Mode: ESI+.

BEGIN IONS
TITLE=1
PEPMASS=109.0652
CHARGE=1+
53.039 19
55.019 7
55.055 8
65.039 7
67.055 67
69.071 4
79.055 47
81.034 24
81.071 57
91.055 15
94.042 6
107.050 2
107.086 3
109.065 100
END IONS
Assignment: Likely formula C7H8O ([M+H]+, ion C7H9O+). Energy setting: 27.5.

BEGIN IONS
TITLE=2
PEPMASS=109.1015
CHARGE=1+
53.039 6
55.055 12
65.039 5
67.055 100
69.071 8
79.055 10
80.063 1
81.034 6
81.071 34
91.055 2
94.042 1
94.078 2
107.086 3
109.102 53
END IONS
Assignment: The ion is C8H13+. Energy setting: 27.5.

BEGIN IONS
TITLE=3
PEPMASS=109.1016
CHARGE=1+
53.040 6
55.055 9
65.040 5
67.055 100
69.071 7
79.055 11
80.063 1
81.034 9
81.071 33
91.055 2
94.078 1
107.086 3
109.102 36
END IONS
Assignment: The ion is C8H13+. Energy setting: 27.5.

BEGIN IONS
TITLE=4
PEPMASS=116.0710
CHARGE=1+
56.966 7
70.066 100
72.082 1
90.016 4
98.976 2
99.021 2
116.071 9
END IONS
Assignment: Best structure, with high confidence: Proline, O=C(O)C1CCCN1 (C5H9NO2, [M+H]+). Likely class: Carboxylic acids and derivatives. Energy setting: 27.5.
Ranked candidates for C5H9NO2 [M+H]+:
- 0.91 Proline, O=C(O)C1CCCN1
- 0.09 something else

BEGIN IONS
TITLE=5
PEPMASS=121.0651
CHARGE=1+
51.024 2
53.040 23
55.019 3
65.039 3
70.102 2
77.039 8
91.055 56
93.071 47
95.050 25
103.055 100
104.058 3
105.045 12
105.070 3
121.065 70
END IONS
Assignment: The ion is C8H9O+. Energy setting: 27.5.

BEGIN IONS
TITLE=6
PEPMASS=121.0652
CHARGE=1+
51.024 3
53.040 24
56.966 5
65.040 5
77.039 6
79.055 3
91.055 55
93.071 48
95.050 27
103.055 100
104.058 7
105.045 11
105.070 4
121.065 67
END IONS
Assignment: The ion is C8H9O+. Energy setting: 27.5.

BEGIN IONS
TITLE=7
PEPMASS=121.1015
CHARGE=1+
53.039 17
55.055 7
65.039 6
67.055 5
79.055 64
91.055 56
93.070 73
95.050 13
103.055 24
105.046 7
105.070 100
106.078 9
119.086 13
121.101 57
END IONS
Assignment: The ion is C9H13+. Energy setting: 27.5.
Ranked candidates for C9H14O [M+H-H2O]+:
- 0.06 cyclonona-2,6-dien-1-ol, OC1C=CCCC=CCC1
- 0.03 nona-3,5,7-trien-2-ol, CC=CC=CC=CC(C)O
- 0.91 something else

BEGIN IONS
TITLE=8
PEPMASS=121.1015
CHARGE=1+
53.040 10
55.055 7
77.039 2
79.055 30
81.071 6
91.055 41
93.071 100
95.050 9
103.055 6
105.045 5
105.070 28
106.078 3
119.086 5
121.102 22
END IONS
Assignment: The ion is C9H13+. Energy setting: 27.5.
Ranked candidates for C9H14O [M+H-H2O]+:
- 0.06 cyclonona-2,6-dien-1-ol, OC1C=CCCC=CCC1
- 0.03 nona-3,5,7-trien-2-ol, CC=CC=CC=CC(C)O
- 0.91 something else

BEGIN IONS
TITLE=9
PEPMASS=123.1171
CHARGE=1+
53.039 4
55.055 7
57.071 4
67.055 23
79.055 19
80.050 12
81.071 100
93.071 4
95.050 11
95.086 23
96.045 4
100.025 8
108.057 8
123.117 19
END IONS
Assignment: The ion is C9H15+. Energy setting: 27.5.

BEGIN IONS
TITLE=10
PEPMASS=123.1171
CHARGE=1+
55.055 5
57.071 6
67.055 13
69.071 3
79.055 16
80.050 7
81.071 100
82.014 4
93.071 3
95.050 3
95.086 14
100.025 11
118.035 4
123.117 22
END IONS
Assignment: The ion is C9H15+. Energy setting: 27.5.

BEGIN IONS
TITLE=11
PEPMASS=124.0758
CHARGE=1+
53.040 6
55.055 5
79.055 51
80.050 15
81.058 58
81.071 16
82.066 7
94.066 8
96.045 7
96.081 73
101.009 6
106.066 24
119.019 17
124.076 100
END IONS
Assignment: The ion is C7H10NO+. Energy setting: 27.5.

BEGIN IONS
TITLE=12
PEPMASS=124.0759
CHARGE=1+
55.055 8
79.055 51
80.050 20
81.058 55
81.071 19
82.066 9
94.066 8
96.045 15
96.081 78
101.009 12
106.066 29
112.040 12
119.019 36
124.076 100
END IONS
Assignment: The ion is C7H10NO+. Energy setting: 27.5.

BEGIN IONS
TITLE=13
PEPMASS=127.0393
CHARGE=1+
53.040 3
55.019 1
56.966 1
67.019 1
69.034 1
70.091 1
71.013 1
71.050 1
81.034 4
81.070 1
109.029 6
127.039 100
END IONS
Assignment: The ion is C6H7O3+. Likely class: Pyrans. Energy setting: 27.5.

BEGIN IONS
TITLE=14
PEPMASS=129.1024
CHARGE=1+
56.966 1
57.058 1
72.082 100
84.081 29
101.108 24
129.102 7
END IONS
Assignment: Likely formula C6H12N2O ([M+H]+, ion C6H13N2O+). Likely class: Carboxylic acids and derivatives. Energy setting: 27.5.

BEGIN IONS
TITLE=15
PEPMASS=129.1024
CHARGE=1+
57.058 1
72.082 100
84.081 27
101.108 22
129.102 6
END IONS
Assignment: Likely formula C6H12N2O ([M+H]+, ion C6H13N2O+). Likely class: Carboxylic acids and derivatives. Energy setting: 27.5.

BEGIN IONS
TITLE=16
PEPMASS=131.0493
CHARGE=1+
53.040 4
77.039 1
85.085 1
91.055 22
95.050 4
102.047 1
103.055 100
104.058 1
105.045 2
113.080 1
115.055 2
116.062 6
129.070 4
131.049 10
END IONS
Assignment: The ion is C9H7O+. Energy setting: 27.5.
Ranked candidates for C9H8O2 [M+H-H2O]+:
- 0.30 Cinnamic acid, O=C(O)C=Cc1ccccc1
- 0.70 something else

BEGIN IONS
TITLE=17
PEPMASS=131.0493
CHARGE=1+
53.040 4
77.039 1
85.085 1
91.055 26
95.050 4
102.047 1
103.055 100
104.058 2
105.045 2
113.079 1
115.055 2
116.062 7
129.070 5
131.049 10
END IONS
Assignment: The ion is C9H7O+. Energy setting: 27.5.
Ranked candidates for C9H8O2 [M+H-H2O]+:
- 0.30 Cinnamic acid, O=C(O)C=Cc1ccccc1
- 0.70 something else

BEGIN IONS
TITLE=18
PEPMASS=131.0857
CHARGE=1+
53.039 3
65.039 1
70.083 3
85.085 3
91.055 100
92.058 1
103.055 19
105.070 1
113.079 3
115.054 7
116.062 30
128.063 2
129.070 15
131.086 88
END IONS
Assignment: The ion is C10H11+. Likely class: Benzene and substituted derivatives. Energy setting: 27.5.

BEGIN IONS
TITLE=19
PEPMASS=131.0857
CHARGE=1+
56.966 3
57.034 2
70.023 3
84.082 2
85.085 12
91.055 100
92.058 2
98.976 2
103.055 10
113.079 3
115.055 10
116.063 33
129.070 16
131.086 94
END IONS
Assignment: The ion is C10H11+. Likely class: Benzene and substituted derivatives. Energy setting: 27.5.

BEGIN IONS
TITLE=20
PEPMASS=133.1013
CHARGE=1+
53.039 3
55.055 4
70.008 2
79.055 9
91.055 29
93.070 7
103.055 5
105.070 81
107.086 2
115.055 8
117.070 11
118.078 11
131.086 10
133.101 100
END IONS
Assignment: The ion is C10H13+. Likely class: Benzene and substituted derivatives. Energy setting: 27.5.

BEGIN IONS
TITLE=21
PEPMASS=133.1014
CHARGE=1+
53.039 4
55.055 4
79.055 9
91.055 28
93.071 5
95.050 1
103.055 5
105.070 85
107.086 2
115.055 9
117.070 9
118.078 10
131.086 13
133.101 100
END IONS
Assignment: The ion is C10H13+. Energy setting: 27.5.

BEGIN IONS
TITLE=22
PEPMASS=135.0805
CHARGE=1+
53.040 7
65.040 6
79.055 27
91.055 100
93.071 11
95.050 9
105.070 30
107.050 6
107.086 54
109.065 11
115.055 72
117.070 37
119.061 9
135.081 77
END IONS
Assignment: The ion is C9H11O+. Energy setting: 27.5.

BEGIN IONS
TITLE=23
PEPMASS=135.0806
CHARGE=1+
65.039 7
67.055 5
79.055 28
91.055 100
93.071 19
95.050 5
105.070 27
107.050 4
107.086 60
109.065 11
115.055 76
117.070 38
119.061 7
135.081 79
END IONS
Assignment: The ion is C9H11O+. Energy setting: 27.5.

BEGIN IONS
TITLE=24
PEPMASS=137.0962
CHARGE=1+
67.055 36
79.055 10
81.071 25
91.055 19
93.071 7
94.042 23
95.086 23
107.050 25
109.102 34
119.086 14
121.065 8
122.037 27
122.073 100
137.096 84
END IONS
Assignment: Likely formula C9H12O ([M+H]+, ion C9H13O+). Energy setting: 27.5.
Ranked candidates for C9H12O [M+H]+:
- 0.40 Mesitol, Cc1cc(C)c(O)c(C)c1
- 0.20 2,4,4-trimethylcyclohexa-2,5-dien-1-one, CC1=CC(C)(C)C=CC1=O
- 0.06 2,3,6-Trimethylphenol, Cc1ccc(C)c(O)c1C
- 0.05 3,4,5-trimethylphenol, Cc1cc(O)cc(C)c1C
- 0.04 2,3,5-trimethylphenol, Cc1cc(C)c(C)c(O)c1
- 0.25 something else

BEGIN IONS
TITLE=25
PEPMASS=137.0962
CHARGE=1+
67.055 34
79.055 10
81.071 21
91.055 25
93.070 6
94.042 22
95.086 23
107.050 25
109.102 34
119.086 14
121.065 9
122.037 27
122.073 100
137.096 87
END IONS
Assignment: Likely formula C9H12O ([M+H]+, ion C9H13O+). Energy setting: 27.5.
Ranked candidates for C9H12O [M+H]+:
- 0.40 Mesitol, Cc1cc(C)c(O)c(C)c1
- 0.20 2,4,4-trimethylcyclohexa-2,5-dien-1-one, CC1=CC(C)(C)C=CC1=O
- 0.06 2,3,6-Trimethylphenol, Cc1ccc(C)c(O)c1C
- 0.05 3,4,5-trimethylphenol, Cc1cc(O)cc(C)c1C
- 0.04 2,3,5-trimethylphenol, Cc1cc(C)c(C)c(O)c1
- 0.25 something else

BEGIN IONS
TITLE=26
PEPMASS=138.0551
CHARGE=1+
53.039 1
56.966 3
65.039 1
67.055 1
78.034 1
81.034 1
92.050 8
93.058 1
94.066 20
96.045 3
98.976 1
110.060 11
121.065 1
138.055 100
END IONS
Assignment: The ion is C7H8NO2+. Likely class: Pyridines and derivatives. Energy setting: 27.5.

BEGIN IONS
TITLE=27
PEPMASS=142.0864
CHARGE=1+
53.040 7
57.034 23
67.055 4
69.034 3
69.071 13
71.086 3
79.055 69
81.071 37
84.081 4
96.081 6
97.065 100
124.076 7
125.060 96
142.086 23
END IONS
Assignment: The ion is C7H12NO2+. Energy setting: 27.5.

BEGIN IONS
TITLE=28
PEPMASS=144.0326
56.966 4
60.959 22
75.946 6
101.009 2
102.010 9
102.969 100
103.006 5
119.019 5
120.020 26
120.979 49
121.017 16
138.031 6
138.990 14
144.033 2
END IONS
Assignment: Unassigned. Energy setting: 27.5.

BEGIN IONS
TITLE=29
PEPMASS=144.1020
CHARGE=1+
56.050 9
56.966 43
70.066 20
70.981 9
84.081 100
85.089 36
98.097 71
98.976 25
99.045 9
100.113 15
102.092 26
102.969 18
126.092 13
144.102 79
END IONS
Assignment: The ion is C7H14NO2+. Energy setting: 27.5.

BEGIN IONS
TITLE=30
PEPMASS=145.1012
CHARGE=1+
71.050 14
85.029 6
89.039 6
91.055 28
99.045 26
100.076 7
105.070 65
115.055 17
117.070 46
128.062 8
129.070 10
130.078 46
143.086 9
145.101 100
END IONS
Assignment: The ion is C11H13+. Energy setting: 27.5.

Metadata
Source given for the study: Amorpha fruticosa
Mass spectrometer: Q Exactive
Dataset: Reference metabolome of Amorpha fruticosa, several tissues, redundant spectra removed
